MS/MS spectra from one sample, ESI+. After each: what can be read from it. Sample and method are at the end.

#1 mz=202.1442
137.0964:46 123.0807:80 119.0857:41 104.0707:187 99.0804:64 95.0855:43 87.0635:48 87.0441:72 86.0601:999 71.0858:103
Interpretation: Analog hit: GABA-C12:0 | CCCCCCCCCCCC(=O)NCCCC(=O)O | [M+H]+ | delta -84.0939 | -C6H12. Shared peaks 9, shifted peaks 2. Likely C10H19NO3, observed as [M+H]+. The link is tentative. It comes off at 2.9 min.
Assigned peaks: 123.0807 C8H11O+ (loss of C2H9NO2) | 104.0707 C4H10NO2+ (loss of C6H10O) | 99.0804 C6H11O+ | 95.0855 C7H11+ | 87.0441 C4H7O2+ | 86.0601 C4H8NO+ | 71.0858 C5H11+

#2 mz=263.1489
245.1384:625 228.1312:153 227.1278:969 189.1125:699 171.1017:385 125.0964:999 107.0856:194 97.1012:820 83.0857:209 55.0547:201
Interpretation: Tentative: MG 9:1;O2 (C12H22O6, [M+H]+). (monoacylglycerol). It comes off at 2.9 min.
Assigned peaks: 245.1384 C12H21O5+ (loss of H2O) | 227.1278 C12H19O4+ (loss of 2 H2O) | 189.1125 C9H17O4+ (loss of C3H6O2) | 171.1017 C9H15O3+ (loss of C3H8O3) | 125.0964 C8H13O+ | 107.0856 C8H11+ | 97.1012 C7H13+ | 83.0857 C6H11+ | 55.0547 C4H7+

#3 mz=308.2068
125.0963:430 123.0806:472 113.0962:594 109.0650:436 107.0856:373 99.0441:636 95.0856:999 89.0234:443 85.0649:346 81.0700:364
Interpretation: Tentative composition C14H30NO6+. Confidence 0.81. It comes off at 2.9 min.
Assigned peaks: 125.0963 C8H13O+ | 123.0806 C8H11O+ | 113.0962 C7H13O+ | 109.0650 C7H9O+ | 107.0856 C8H11+ | 99.0441 C5H7O2+ | 95.0856 C7H11+ | 89.0234 C3H5O3+ | 85.0649 C5H9O+ | 81.0700 C6H9+

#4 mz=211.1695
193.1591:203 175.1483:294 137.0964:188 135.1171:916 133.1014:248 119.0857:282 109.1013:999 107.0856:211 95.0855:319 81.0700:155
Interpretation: Composition C13H23O2+; not identified further. Confidence 1.00. It comes off at 3.0 min.
Assigned peaks: 193.1591 C13H21O+ (loss of H2O) | 175.1483 C13H19+ (loss of 2 H2O) | 137.0964 C9H13O+ (loss of C4H10O) | 135.1171 C10H15+ (loss of C3H8O2) | 133.1014 C10H13+ (loss of C3H10O2) | 109.1013 C8H13+ | 107.0856 C8H11+ | 95.0855 C7H11+ | 81.0700 C6H9+

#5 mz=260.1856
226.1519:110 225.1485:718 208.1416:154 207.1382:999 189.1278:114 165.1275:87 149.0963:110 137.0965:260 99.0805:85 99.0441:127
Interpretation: Likely formula C13H22O4 ([M+NH4]+, ion C13H26NO4+). Confidence 0.98. It comes off at 3.0 min.
Assigned peaks: 225.1485 C13H21O3+ (loss of H2O + NH3) | 207.1382 C13H19O2+ (loss of 2 H2O + NH3) | 189.1278 C13H17O+ (loss of H9NO3) | 165.1275 C11H17O+ (loss of C2H9NO3) | 149.0963 C10H13O+ | 137.0965 C9H13O+ | 99.0805 C6H11O+ | 99.0441 C5H7O2+

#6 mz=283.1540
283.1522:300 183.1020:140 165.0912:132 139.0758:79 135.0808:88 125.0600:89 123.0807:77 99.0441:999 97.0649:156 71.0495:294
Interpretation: Composition C15H23O5+; not identified further. Confidence 0.99. It comes off at 3.0 min.
Assigned peaks: 283.1522 C15H23O5+ (precursor) | 183.1020 C10H15O3+ | 165.0912 C10H13O2+ | 139.0758 C8H11O2+ | 135.0808 C9H11O+ | 125.0600 C7H9O2+ | 123.0807 C8H11O+ | 99.0441 C5H7O2+ | 97.0649 C6H9O+ | 71.0495 C4H7O+

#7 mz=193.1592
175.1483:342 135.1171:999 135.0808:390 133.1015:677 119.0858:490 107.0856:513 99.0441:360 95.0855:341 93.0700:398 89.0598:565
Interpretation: Composition C13H21O+; not identified further. Confidence 1.00. It comes off at 3.0 min.
Assigned peaks: 175.1483 C13H19+ (loss of H2O) | 135.1171 C10H15+ (loss of C3H6O) | 135.0808 C9H11O+ (loss of C4H10) | 133.1015 C10H13+ (loss of C3H8O) | 119.0858 C9H11+ (loss of C4H10O) | 107.0856 C8H11+ (loss of C5H10O) | 95.0855 C7H11+ (loss of C6H10O) | 93.0700 C7H9+

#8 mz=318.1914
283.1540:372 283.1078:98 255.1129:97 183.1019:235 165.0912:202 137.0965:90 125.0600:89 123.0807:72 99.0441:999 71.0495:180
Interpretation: Likely formula C15H24O6 ([M+NH4]+, ion C15H28NO6+). Confidence 0.94. It comes off at 3.0 min.
Assigned peaks: 283.1540 C15H23O5+ (loss of H2O + NH3) | 183.1019 C10H15O3+ | 165.0912 C10H13O2+ | 137.0965 C9H13O+ | 125.0600 C7H9O2+ | 123.0807 C8H11O+ | 99.0441 C5H7O2+ | 71.0495 C4H7O+

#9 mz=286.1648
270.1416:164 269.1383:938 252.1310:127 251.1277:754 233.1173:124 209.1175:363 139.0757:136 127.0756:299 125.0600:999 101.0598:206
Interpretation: Likely formula C14H20O5 ([M+NH4]+, ion C14H24NO5+). Confidence 1.00. It comes off at 3.0 min.
Assigned peaks: 269.1383 C14H21O5+ (loss of NH3) | 251.1277 C14H19O4+ (loss of H2O + NH3) | 233.1173 C14H17O3+ (loss of 2 H2O + NH3) | 209.1175 C12H17O3+ (loss of C2H7NO2) | 139.0757 C8H11O2+ | 127.0756 C7H11O2+ | 125.0600 C7H9O2+ | 101.0598 C5H9O2+

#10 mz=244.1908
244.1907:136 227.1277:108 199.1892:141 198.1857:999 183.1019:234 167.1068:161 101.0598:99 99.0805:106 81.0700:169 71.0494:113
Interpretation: Likely formula C13H25NO3 ([M+H]+, ion C13H26NO3+). Confidence 0.96. It comes off at 3.0 min.
Assigned peaks: 244.1907 C13H26NO3+ (precursor) | 198.1857 C12H24NO+ (loss of CH2O2) | 167.1068 C10H15O2+ (loss of C3H11NO) | 101.0598 C5H9O2+ | 99.0805 C6H11O+ | 81.0700 C6H9+ | 71.0494 C4H7O+

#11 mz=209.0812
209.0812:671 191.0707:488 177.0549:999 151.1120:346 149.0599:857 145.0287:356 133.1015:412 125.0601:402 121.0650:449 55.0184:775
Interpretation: Composition C11H13O4+; not identified further. Confidence 1.00. It comes off at 3.0 min.
Assigned peaks: 209.0812 C11H13O4+ (precursor) | 191.0707 C11H11O3+ (loss of H2O) | 177.0549 C10H9O3+ (loss of CH4O) | 149.0599 C9H9O2+ (loss of C2H4O2) | 145.0287 C9H5O2+ (loss of C2H8O2) | 125.0601 C7H9O2+ (loss of C4H4O2) | 121.0650 C8H9O+ (loss of C3H4O3) | 55.0184 C3H3O+

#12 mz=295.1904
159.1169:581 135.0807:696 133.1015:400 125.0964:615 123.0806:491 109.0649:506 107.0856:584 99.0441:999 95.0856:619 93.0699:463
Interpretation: Likely formula C17H26O4 ([M+H]+, ion C17H27O4+). Confidence 0.81. It comes off at 3.1 min.
Assigned peaks: 159.1169 C12H15+ | 135.0807 C9H11O+ | 133.1015 C10H13+ | 125.0964 C8H13O+ | 123.0806 C8H11O+ | 109.0649 C7H9O+ | 107.0856 C8H11+ | 99.0441 C5H7O2+ | 95.0856 C7H11+ | 93.0699 C7H9+

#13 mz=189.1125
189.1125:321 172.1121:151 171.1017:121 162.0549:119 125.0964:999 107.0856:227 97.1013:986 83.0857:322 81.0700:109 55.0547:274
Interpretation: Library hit: Azelaic acid; C9H16O4; [M+H]+; O=C(O)CCCCCCCC(=O)O. Shorthand FA 9:1;O2. It comes off at 3.1 min.
Assigned peaks: 189.1125 C9H17O4+ (precursor) | 171.1017 C9H15O3+ (loss of H2O) | 125.0964 C8H13O+ (loss of CH2O2 + H2O) | 107.0856 C8H11+ (loss of CH6O4) | 97.1013 C7H13+ (loss of C2H4O4) | 83.0857 C6H11+ | 81.0700 C6H9+ | 55.0547 C4H7+

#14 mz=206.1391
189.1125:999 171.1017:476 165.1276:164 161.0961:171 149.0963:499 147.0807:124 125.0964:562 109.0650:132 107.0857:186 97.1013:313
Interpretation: Likely formula C9H16O4 ([M+NH4]+, ion C9H20NO4+). Confidence 0.98. It comes off at 3.1 min.
Ranked candidates for C9H16O4 [M+NH4]+: 0.24 Azelaic acid, O=C(O)CCCCCCCC(=O)O | 0.76 something else
Assigned peaks: 189.1125 C9H17O4+ (loss of NH3) | 171.1017 C9H15O3+ (loss of H2O + NH3) | 125.0964 C8H13O+ (loss of CH7NO3) | 109.0650 C7H9O+ (loss of C2H11NO3) | 107.0857 C8H11+ (loss of CH9NO4) | 97.1013 C7H13+

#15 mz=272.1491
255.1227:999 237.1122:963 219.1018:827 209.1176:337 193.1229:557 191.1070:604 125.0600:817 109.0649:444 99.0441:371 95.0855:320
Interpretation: Composition C13H22NO5+; not identified further. Confidence 0.93. It comes off at 3.1 min.
Assigned peaks: 255.1227 C13H19O5+ (loss of NH3) | 237.1122 C13H17O4+ (loss of H2O + NH3) | 219.1018 C13H15O3+ (loss of 2 H2O + NH3) | 209.1176 C12H17O3+ (loss of CH5NO2) | 193.1229 C12H17O2+ (loss of CH5NO3) | 191.1070 C12H15O2+ (loss of CH7NO3) | 125.0600 C7H9O2+ | 109.0649 C7H9O+ | 99.0441 C5H7O2+ | 95.0855 C7H11+

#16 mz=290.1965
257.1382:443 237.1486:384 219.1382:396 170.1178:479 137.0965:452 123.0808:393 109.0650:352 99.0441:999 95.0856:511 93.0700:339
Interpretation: Composition C14H28NO5+; not identified further. Confidence 0.95. It comes off at 3.1 min.
Assigned peaks: 237.1486 C14H21O3+ (loss of 2 H2O + NH3) | 219.1382 C14H19O2+ (loss of H9NO3) | 170.1178 C9H16NO2+ | 137.0965 C9H13O+ | 123.0808 C8H11O+ | 109.0650 C7H9O+ | 99.0441 C5H7O2+ | 95.0856 C7H11+ | 93.0700 C7H9+

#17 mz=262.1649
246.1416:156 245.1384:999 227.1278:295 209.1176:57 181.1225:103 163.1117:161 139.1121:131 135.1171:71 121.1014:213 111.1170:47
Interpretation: Composition C12H24NO5+; not identified further. Confidence 1.00. It comes off at 3.1 min.
Assigned peaks: 245.1384 C12H21O5+ (loss of NH3) | 227.1278 C12H19O4+ (loss of H2O + NH3) | 209.1176 C12H17O3+ (loss of 2 H2O + NH3) | 181.1225 C11H17O2+ (loss of CH7NO3) | 163.1117 C11H15O+ (loss of CH9NO4) | 139.1121 C9H15O+ | 135.1171 C10H15+ | 121.1014 C9H13+ | 111.1170 C8H15+

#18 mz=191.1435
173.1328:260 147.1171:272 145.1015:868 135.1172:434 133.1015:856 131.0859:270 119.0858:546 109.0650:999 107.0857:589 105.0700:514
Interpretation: Composition C13H19O+; not identified further. Confidence 1.00. It comes off at 3.2 min.
Assigned peaks: 173.1328 C13H17+ (loss of H2O) | 147.1171 C11H15+ (loss of C2H4O) | 145.1015 C11H13+ (loss of C2H6O) | 135.1172 C10H15+ (loss of C3H4O) | 133.1015 C10H13+ (loss of C3H6O) | 131.0859 C10H11+ (loss of C3H8O) | 119.0858 C9H11+ (loss of C4H8O) | 109.0650 C7H9O+ (loss of C6H10) | 107.0857 C8H11+ (loss of C5H8O) | 105.0700 C8H9+ (loss of C5H10O)

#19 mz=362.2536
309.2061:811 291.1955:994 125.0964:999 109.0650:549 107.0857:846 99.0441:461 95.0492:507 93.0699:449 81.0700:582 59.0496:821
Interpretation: Likely formula C18H32O6 ([M+NH4]+, ion C18H36NO6+). Confidence 0.99. It comes off at 3.2 min.
Ranked candidates for C18H32O6 [M+NH4]+: 0.06 delta14-10-PhytoF, CCC(O)C=CC1OC(C(O)CCCCCCCC(=O)O)CC1O | 0.05 delta14-9-PhytoF, CCC(O)C=CC(O)C1CC(O)C(CCCCCCCC(=O)O)O1 | 0.04 FA 18:2+4O, CCC(O)C1CC(O)C(C=CC(O)CCCCCCCC(=O)O)O1 | 0.85 something else
Assigned peaks: 309.2061 C18H29O4+ (loss of 2 H2O + NH3) | 291.1955 C18H27O3+ (loss of H9NO3) | 125.0964 C8H13O+ | 109.0650 C7H9O+ | 107.0857 C8H11+ | 99.0441 C5H7O2+ | 95.0492 C6H7O+ | 93.0699 C7H9+ | 81.0700 C6H9+ | 59.0496 C3H7O+

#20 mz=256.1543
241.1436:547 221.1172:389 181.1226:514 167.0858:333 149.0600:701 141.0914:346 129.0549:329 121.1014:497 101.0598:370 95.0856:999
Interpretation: Composition C13H22NO4+; not identified further. Likely class: Benzene and substituted derivatives. Confidence 0.98. It comes off at 3.2 min.
Assigned peaks: 221.1172 C13H17O3+ (loss of H2O + NH3) | 181.1226 C11H17O2+ (loss of C2H5NO2) | 167.0858 C13H11+ (loss of H11NO4) | 141.0914 C8H13O2+ | 129.0549 C6H9O3+ | 121.1014 C9H13+ | 101.0598 C5H9O2+ | 95.0856 C7H11+

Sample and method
Source: Homo sapiens
Instrument: Q Exactive
Study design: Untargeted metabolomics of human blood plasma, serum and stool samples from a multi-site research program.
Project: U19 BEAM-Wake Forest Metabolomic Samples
